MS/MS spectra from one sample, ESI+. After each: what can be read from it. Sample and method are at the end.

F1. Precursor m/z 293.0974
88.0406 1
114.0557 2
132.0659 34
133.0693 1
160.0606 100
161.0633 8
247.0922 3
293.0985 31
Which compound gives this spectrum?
Putatively EDTA (C10H16N2O8, [M+H]+): O=C(O)CN(CCN(CC(=O)O)CC(=O)O)CC(=O)O. Observed at 0.3 min.

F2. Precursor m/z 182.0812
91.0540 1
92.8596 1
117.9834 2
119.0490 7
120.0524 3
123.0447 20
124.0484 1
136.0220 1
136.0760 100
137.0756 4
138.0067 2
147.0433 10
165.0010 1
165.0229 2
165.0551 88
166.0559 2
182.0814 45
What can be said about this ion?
Neutral formula C9H11NO3 ([M+H]+); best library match Tyrosine, SMILES NC(Cc1ccc(O)cc1)C(=O)O. Observed at 0.4 min.

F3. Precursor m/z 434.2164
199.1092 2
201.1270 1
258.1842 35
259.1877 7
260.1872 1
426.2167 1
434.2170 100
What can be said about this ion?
The ion is C23H32NO7+. Observed at 2.2 min.

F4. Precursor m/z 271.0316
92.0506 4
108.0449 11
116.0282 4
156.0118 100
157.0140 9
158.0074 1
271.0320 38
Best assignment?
C9H10N4O2S2, seen as [M+H]+. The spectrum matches sulfamethizole, Cc1nnc(NS(=O)(=O)c2ccc(N)cc2)s1 (MSI level 2). Observed at 2.5 min.

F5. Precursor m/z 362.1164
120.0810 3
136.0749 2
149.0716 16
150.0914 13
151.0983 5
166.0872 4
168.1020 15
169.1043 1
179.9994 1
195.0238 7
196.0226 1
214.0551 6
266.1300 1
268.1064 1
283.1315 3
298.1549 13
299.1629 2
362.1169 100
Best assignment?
Assigned ions: 298.1549 C17H20N3O2+, 168.1020 C9H14NO2+, 150.0914 C9H12NO+, 149.0716 C8H9N2O+. [M+H]+ of C17H19N3O4S. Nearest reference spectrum Omeprazole sulfone, COc1ccc2[nH]c(S(=O)(=O)Cc3ncc(C)c(OC)c3C)nc2c1; the fit is partial, so an isomer is as likely. Observed at 3.0 min.

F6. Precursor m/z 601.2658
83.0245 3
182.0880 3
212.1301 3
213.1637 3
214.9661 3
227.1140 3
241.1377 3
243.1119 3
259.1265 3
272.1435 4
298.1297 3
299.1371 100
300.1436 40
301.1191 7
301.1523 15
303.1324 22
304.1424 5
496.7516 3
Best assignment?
The ion is C33H37N4O7+. Class: Tetrapyrroles and derivatives. Observed at 3.6 min.

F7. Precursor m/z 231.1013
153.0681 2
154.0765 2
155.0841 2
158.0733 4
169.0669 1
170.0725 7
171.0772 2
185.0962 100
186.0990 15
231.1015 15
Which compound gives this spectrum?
Likely formula C14H14O3 ([M+H]+, ion C14H15O3+). Class: Naphthalenes. Observed at 3.7 min.

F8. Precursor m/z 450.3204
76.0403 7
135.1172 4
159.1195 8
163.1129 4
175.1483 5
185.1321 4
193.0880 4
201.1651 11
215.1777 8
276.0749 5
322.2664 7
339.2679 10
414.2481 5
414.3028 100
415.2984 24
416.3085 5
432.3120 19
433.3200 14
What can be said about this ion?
Fragment formulas: 432.3120 C26H42NO4+, 414.3028 C26H40NO3+, 201.1651 C15H21+, 175.1483 C13H19+, 135.1172 C10H15+, 76.0403 C2H6NO2+. Glycoursodeoxycholic acid, CC(CCC(=O)NCC(=O)O)C1CCC2C3C(O)CC4CC(O)CCC4(C)C3CCC12C or a close isomer (C26H43NO5, [M+H]+). Class: Steroids and steroid derivatives. Observed at 3.7 min.

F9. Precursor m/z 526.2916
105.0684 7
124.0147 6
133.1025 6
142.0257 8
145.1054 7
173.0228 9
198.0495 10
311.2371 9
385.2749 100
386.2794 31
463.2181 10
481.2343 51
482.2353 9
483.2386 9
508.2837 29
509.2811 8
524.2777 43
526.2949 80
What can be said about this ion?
Lipid: LPE 22:6 (C27H44NO7P, [M+H]+). Observed at 4.2 min.

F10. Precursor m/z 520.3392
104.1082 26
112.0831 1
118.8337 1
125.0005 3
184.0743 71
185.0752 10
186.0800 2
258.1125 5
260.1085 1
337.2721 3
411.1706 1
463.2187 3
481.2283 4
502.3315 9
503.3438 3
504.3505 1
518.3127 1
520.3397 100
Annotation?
Fragments: 184.0743 C5H15NO4P+, 104.1082 C5H14NO+. [M+H]+ of LPC 18:2, C26H50NO7P (rule-based lipid annotation). Double-bond position and branching are not determined. Observed at 4.2 min.

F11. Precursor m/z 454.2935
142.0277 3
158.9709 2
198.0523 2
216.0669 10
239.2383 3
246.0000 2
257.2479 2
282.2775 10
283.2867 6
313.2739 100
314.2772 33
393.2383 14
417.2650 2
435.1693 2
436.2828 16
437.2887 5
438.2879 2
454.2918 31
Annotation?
[M+H]+ of LPE 16:0, C21H44NO7P (rule-based lipid annotation). The spectrum gives chain length, not branching or attachment site. Observed at 4.3 min.

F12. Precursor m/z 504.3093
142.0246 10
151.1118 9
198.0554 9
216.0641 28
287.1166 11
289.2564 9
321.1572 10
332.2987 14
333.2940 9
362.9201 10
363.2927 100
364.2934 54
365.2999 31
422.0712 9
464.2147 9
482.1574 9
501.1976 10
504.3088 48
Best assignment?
Main product ions: 216.0641 C5H15NO6P+, 151.1118 C10H15O+. LPE 20:3, C25H46NO7P, [M+H]+; lysophosphatidylethanolamine by its class-specific fragments. Double-bond position and branching are not determined. Observed at 4.3 min.

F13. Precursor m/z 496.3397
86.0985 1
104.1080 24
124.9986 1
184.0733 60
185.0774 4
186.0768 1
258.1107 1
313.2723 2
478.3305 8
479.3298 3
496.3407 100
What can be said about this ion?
lysophosphatidylcholine; LPC 16:0; C24H50NO7P; [M+H]+. Branching and the place of the chain on the backbone are not determined. Observed at 4.4 min.

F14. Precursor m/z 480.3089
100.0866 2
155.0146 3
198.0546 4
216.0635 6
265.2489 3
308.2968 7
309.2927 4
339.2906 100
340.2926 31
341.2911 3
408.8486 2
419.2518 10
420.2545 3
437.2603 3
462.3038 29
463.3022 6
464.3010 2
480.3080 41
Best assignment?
LPE 18:1, C23H46NO7P, [M+H]+; lysophosphatidylethanolamine by its class-specific fragments. Observed at 4.4 min.

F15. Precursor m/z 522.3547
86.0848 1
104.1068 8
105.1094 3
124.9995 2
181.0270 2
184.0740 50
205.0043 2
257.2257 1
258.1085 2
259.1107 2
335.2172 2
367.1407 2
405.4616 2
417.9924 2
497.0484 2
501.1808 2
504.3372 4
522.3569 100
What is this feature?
Fragments are those of a lysophosphatidylcholine. Mass fits LPC 18:1, C26H52NO7P, as [M+H]+. The chain is known only by its carbons and double bonds. Observed at 4.5 min.

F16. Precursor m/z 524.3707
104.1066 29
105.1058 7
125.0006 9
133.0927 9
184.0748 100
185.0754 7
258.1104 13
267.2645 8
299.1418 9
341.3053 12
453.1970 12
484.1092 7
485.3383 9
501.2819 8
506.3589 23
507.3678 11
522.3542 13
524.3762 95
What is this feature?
Peaks explained: 341.3053 C21H41O3+, 258.1104 C8H21NO6P+, 184.0748 C5H15NO4P+, 104.1066 C5H14NO+. lysophosphatidylcholine; LPC 18:0; C26H54NO7P; [M+H]+. The spectrum gives chain length, not branching or attachment site. Observed at 4.7 min.

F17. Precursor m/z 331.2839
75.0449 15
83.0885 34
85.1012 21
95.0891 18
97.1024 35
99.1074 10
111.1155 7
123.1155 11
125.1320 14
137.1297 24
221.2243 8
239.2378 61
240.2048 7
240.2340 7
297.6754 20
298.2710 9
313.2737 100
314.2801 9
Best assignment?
The ion is C19H39O4+. Observed at 5.2 min.

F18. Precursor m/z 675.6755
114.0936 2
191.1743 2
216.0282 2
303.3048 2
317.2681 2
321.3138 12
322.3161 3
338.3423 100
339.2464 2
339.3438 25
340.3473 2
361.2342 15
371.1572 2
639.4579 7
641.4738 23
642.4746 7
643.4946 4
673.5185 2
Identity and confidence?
The ion is C44H87N2O2+. Observed at 5.9 min.

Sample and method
Species: Homo sapiens
MS platform: maXis
Study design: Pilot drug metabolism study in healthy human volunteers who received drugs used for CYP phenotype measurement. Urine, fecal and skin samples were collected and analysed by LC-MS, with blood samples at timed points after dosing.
Data set: DrugMetabolism
